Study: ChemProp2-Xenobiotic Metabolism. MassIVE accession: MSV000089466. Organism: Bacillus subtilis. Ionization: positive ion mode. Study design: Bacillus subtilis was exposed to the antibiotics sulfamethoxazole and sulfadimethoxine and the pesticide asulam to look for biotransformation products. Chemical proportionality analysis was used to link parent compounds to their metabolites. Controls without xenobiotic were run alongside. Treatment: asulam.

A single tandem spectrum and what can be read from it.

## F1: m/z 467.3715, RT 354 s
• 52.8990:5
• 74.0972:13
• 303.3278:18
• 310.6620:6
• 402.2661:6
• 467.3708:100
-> Not annotated.
